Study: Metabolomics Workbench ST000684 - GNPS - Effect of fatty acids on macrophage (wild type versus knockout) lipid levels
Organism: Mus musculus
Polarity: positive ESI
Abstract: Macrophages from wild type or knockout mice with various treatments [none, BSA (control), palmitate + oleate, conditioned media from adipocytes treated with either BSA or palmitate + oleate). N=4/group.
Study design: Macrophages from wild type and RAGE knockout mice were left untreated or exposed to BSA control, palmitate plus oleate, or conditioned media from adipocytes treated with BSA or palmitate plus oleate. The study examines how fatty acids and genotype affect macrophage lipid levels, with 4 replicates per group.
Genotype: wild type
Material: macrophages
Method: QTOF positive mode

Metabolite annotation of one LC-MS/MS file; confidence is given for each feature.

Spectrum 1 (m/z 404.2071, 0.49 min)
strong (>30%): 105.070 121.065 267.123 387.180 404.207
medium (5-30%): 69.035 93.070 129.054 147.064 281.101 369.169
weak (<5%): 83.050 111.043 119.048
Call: C22H30NO6+; most likely C22H26O6 as [M+NH4]+. No structure assigned.
Assigned peaks: m/z 93.070 C7H9+; m/z 105.070 C8H9+; m/z 121.065 C8H9O+; m/z 129.054 C6H9O3+; m/z 147.064 C6H11O4+; m/z 267.123 C14H19O5+ (C8H11NO lost); m/z 281.101 C14H17O6+ (C8H13N lost); m/z 369.169 C22H25O5+ (H2O + NH3 lost); m/z 387.180 C22H27O6+ (NH3 lost); m/z 404.207 C22H30NO6+ (precursor)
Chance of each structure for C22H26O6 [M+NH4]+: 47% Cc1ccc(C2OC3COC(c4ccc(C)cc4)OC3C(C(O)CO)O2)cc1; 6% Cc1cccc(C2OC3COC(c4cccc(C)c4)OC3C(C(O)CO)O2)c1; 5% Cc1ccccc1C1OC2COC(c3ccccc3C)OC2C(C(O)CO)O1; 4% Cc1ccc(C2OCC(C3OC(c4ccc(C)cc4)OC3C(O)CO)O2)cc1; 38% none of these

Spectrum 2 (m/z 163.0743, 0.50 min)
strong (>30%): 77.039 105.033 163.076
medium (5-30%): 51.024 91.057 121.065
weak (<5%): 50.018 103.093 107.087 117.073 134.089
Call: Ion formula C10H11O2+; adduct and structure open.
Assigned peaks: m/z 77.039 C6H5+ (C4H6O2 lost); m/z 105.033 C7H5O+ (C3H6O lost); m/z 121.065 C8H9O+ (C2H2O lost); m/z 163.076 C10H11O2+ (precursor)
Chance of each structure: 32% Allyl benzoate, C=CCOC(=O)c1ccccc1 as [M+H]+; 7% Benzoylacetone, CC(=O)CC(=O)c1ccccc1 as [M+H]+; 4% cyclopropyl benzoate, O=C(OC1CC1)c1ccccc1 as [M+H]+; 3% 3-hydroxypropyl benzoate, O=C(OCCCO)c1ccccc1 as [M+H-H2O]+; 3% 2-hydroxypropyl benzoate, CC(O)COC(=O)c1ccccc1 as [M+H-H2O]+; 51% none of these

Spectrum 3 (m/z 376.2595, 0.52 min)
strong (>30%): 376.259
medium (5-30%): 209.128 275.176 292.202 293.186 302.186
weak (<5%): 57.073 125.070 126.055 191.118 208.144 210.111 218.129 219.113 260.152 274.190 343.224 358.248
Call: Ion formula C21H34N3O3+; adduct and structure open. Class: Benzene and substituted derivatives.
Assigned peaks: m/z 125.070 C6H9N2O+; m/z 126.055 C6H8NO2+; m/z 191.118 C11H15N2O+ (C10H19NO2 lost); m/z 208.144 C11H18N3O+ (C10H16O2 lost); m/z 209.128 C11H17N2O2+ (C10H17NO lost); m/z 210.111 C11H16NO3+ (C10H18N2 lost); m/z 218.129 C12H16N3O+ (C9H18O2 lost); m/z 219.113 C12H15N2O2+ (C9H19NO lost); m/z 275.176 C16H23N2O2+ (C5H11NO lost); m/z 292.202 C16H26N3O2+ (C5H8O lost); m/z 293.186 C16H25N2O3+ (C5H9N lost); m/z 302.186 C17H24N3O2+ (C4H10O lost); m/z 358.248 C21H32N3O2+ (H2O lost); m/z 376.259 C21H34N3O3+ (precursor)

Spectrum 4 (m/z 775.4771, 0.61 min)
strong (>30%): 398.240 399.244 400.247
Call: Unknown.

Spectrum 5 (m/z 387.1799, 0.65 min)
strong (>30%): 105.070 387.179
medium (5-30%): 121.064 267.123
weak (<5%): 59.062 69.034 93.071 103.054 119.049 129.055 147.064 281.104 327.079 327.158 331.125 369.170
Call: Ion formula C22H27O6+; adduct and structure open.
Assigned peaks: m/z 105.070 C8H9+; m/z 121.064 C8H9O+; m/z 147.064 C6H11O4+; m/z 267.123 C14H19O5+ (C8H8O lost); m/z 369.170 C22H25O5+ (H2O lost); m/z 387.179 C22H27O6+ (precursor)

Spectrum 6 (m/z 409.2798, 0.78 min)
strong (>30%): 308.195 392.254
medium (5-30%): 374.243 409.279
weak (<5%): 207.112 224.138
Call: Best ion formula, uncertain: C21H37N4O4+.
Assigned peaks: m/z 207.112 C11H15N2O2+; m/z 308.195 C16H26N3O3+ (C5H11NO lost); m/z 374.243 C21H32N3O3+ (H2O + NH3 lost); m/z 392.254 C21H34N3O4+ (NH3 lost); m/z 409.279 C21H37N4O4+ (precursor)

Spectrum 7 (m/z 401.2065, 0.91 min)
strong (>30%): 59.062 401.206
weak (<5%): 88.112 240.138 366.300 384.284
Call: No annotation.

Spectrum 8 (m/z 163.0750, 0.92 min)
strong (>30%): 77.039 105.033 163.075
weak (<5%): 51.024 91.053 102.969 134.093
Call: Ion formula C10H11O2+; adduct and structure open.
Assigned peaks: m/z 77.039 C6H5+ (C4H6O2 lost); m/z 105.033 C7H5O+ (C3H6O lost); m/z 163.075 C10H11O2+ (precursor)
Chance of each structure: 32% Allyl benzoate, C=CCOC(=O)c1ccccc1 as [M+H]+; 7% Benzoylacetone, CC(=O)CC(=O)c1ccccc1 as [M+H]+; 4% cyclopropyl benzoate, O=C(OC1CC1)c1ccccc1 as [M+H]+; 3% 3-hydroxypropyl benzoate, O=C(OCCCO)c1ccccc1 as [M+H-H2O]+; 3% 2-hydroxypropyl benzoate, CC(O)COC(=O)c1ccccc1 as [M+H-H2O]+; 51% none of these

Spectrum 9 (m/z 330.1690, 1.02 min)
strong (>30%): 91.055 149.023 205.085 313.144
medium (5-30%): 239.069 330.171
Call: [M+NH4]+ of C19H20O4: Benzyl butyl phthalate, CCCCOC(=O)c1ccccc1C(=O)OCc1ccccc1, or an isomer much like it. Class: Benzene and substituted derivatives.
Assigned peaks: m/z 91.055 C7H7+; m/z 149.023 C8H5O3+ (C11H19NO lost); m/z 205.085 C12H13O3+ (C7H11NO lost); m/z 313.144 C19H21O4+ (NH3 lost); m/z 330.171 C19H24NO4+ (precursor)
Chance of each structure for C19H20O4 [M+NH4]+: 99% Benzyl butyl phthalate, CCCCOC(=O)c1ccccc1C(=O)OCc1ccccc1; 1% none of these

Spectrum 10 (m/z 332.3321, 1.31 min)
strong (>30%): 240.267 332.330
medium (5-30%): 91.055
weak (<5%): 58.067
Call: [M]+ of C23H42N: Benzyl-dimethyl-tetradecylammonium, CCCCCCCCCCCCCC[N+](C)(C)Cc1ccccc1, or an isomer much like it.
Assigned peaks: m/z 91.055 C7H7+; m/z 240.267 C16H34N+ (C7H8 lost); m/z 332.330 C23H42N+ (precursor)
Chance of each structure for C23H42N [M]+: 97% Benzyl-dimethyl-tetradecylammonium, CCCCCCCCCCCCCC[N+](C)(C)Cc1ccccc1; 3% none of these

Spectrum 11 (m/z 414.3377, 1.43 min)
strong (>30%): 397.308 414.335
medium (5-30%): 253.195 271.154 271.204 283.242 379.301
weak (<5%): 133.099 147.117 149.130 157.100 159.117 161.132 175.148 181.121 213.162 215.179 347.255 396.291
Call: Ion formula C27H44NO2+; adduct and structure open.
Assigned peaks: m/z 161.132 C12H17+; m/z 253.195 C19H25+ (C8H19NO2 lost); m/z 271.204 C19H27O+ (C8H17NO lost); m/z 283.242 C21H31+ (C6H13NO2 lost); m/z 379.301 C27H39O+ (H2O + NH3 lost); m/z 397.308 C27H41O2+ (NH3 lost); m/z 414.335 C27H44NO2+ (precursor)

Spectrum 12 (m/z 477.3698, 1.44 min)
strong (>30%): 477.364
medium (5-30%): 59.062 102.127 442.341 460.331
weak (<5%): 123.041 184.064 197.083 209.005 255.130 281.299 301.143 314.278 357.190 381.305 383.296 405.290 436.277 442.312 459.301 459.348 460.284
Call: Unknown.
